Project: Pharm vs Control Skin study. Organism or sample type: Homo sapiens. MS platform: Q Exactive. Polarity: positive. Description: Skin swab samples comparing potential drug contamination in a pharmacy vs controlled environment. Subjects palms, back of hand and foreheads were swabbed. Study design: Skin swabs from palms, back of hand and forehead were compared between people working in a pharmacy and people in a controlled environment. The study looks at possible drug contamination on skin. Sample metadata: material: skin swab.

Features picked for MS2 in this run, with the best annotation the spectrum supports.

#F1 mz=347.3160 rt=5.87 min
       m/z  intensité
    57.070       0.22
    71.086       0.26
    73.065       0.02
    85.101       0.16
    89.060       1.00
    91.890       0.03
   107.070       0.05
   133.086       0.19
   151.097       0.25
Composition C20H43O4+; not identified further. Likely class: Organooxygen compounds. (p = 1.00).
Peak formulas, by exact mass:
  151.097 = C6H15O4+ (C14H28 lost)
  107.070 = C4H11O3+
  85.101 = C6H13+
  71.086 = C5H11+
  57.070 = C4H9+

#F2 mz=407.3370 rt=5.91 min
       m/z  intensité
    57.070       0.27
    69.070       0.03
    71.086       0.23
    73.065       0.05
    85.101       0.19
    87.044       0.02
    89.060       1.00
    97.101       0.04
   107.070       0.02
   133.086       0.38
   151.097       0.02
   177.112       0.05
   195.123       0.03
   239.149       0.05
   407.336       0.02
Composition C22H47O6+; not identified further. (p = 1.00).
Peak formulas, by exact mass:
  407.336 = C22H47O6+ (precursor)
  239.149 = C10H23O6+ (C12H24 lost)
  85.101 = C6H13+
  73.065 = C4H9O+
  71.086 = C5H11+
  57.070 = C4H9+

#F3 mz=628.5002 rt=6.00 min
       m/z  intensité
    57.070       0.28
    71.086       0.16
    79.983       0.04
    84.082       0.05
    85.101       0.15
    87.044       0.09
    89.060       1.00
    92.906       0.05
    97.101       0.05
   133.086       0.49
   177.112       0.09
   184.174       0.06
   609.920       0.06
Likely formula C32H66O10 ([M+NH4]+, ion C32H70NO10+). Likely class: Organooxygen compounds. (p = 0.95).
Peak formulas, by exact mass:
  177.112 = C8H17O4+
  133.086 = C6H13O3+
  97.101 = C7H13+
  89.060 = C4H9O2+
  87.044 = C4H7O2+
  85.101 = C6H13+
  71.086 = C5H11+
  57.070 = C4H9+
Chance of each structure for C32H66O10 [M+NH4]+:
  CCCCCCCCCCCCCCOCCOCCOCCOCCOCCOCCOCCOCCOCCO: 50%
  not listed: 50%

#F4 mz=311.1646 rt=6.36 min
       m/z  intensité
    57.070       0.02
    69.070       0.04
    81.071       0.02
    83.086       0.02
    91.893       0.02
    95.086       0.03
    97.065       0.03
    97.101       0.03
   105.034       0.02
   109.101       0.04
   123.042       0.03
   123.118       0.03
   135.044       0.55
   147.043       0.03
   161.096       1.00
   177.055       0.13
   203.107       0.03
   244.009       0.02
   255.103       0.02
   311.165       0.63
C20H22O3, seen as [M+H]+. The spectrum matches Avobenzone, COc1ccc(C(=O)CC(=O)c2ccc(C(C)(C)C)cc2)cc1 (MSI level 2). Stereochemistry is not determined.
Peak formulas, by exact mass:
  311.165 = C20H23O3+ (precursor)
  255.103 = C16H15O3+ (*c1ccc(C(=O)CC(=O)c2ccc(OC)cc2)cc1)
  203.107 = C13H15O2+ (*C(=O)CC(=O)c1ccc(C(C)(C)C)cc1)
  177.055 = C10H9O3+ (*C(=O)CC(=O)c1ccc(OC)cc1)
  161.096 = C11H13O+ (*C(=O)c1ccc(C(C)(C)C)cc1)
  147.043 = C9H7O2+ (C11H16O lost)
  135.044 = C8H7O2+ methylenedioxybenzyl or methoxybenzoyl
  123.118 = C9H15+ (C11H8O3 lost)
  109.101 = C8H13+
  105.034 = C7H5O+ benzoyl
  97.101 = C7H13+
  95.086 = C7H11+

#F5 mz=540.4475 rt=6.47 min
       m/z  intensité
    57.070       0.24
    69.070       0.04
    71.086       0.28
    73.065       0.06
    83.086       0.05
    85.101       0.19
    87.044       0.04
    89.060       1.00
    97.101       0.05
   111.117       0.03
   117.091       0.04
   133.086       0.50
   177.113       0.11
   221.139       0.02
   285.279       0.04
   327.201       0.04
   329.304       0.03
Likely formula C28H58O8 ([M+NH4]+, ion C28H62NO8+). Likely class: Organooxygen compounds. (p = 0.98).
Peak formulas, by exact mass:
  285.279 = C18H37O2+
  97.101 = C7H13+
  85.101 = C6H13+
  83.086 = C6H11+
  73.065 = C4H9O+
  71.086 = C5H11+
  57.070 = C4H9+
Chance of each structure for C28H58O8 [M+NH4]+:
  CCCCCCCCCCCCCCOCCOCCOCCOCCOCCOCCOCCO: 48%
  not listed: 52%

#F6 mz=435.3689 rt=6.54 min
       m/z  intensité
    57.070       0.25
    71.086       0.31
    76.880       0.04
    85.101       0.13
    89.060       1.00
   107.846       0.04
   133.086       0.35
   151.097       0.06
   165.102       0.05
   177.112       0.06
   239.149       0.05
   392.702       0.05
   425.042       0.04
Likely formula C24H50O6 ([M+H]+, ion C24H51O6+). (p = 0.97).
Peak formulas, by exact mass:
  239.149 = C10H23O6+ (C14H28 lost)
  151.097 = C6H15O4+
  85.101 = C6H13+
  71.086 = C5H11+
  57.070 = C4H9+
Chance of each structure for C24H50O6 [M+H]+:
  CCCCCCCCCCCCCCOCCOCCOCCOCCOCCO: 53%
  not listed: 47%

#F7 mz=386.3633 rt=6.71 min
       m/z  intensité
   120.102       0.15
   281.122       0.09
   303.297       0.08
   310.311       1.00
Composition C23H48NO3+; not identified further. (p = 0.99).
Peak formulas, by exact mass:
  310.311 = C20H40NO+ (C3H8O2 lost)
  120.102 = C5H14NO2+

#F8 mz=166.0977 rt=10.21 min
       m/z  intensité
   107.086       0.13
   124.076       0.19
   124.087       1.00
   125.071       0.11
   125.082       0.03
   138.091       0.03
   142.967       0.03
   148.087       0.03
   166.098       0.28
Likely formula C8H11N3O ([M+H]+, ion C8H12N3O+). (p = 0.96).
Peak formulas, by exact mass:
  166.098 = C8H12N3O+ (precursor)
  125.071 = C6H9N2O+ (C2H3N lost)
  124.087 = C6H10N3+ (C2H2O lost)
  124.076 = C7H10NO+ (CH2N2 lost)
Chance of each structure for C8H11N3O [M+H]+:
  N-(4,6-dimethylpyrimidin-2-yl)acetamide, CC(=O)Nc1nc(C)cc(C)n1: 17%
  N-(2,5-dimethylpyrimidin-4-yl)acetamide, CC(=O)Nc1nc(C)ncc1C (in silico): 3%
  not listed: 80%

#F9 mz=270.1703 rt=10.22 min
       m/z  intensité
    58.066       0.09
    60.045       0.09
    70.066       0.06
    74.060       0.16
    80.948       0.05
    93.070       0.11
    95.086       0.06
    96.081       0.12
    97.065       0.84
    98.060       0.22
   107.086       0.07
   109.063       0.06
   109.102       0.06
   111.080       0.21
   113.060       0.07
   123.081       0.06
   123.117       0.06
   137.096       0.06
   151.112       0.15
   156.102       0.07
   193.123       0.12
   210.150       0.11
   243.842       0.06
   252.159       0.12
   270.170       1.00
Composition C14H24NO4+; not identified further. (p = 0.97).
Peak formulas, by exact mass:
  270.170 = C14H24NO4+ (precursor)
  252.159 = C14H22NO3+ (H2O lost)
  210.150 = C12H20NO2+ (C2H4O2 lost)
  193.123 = C12H17O2+ (C2H7NO2 lost)
  156.102 = C8H14NO2+ (C6H10O2 lost)
  151.112 = C10H15O+ (C4H9NO3 lost)
  137.096 = C9H13O+ (C5H11NO3 lost)
  123.117 = C9H15+ (C5H9NO4 lost)
  123.081 = C8H11O+ (C6H13NO3 lost)
  113.060 = C6H9O2+ (C8H15NO2 lost)
  111.080 = C7H11O+ (C7H13NO3 lost)
  109.102 = C8H13+ (C6H11NO4 lost)
  107.086 = C8H11+ (C6H13NO4 lost)
  98.060 = C5H8NO+ (C9H16O3 lost)
  97.065 = C6H9O+ (C8H15NO3 lost)
  96.081 = C6H10N+ (C8H14O4 lost)
  95.086 = C7H11+ (C7H13NO4 lost)
  93.070 = C7H9+ (C7H15NO4 lost)
  74.060 = C3H8NO+ (C11H16O3 lost)
  70.066 = C4H8N+
  60.045 = C2H6NO+
  58.066 = C3H8N+
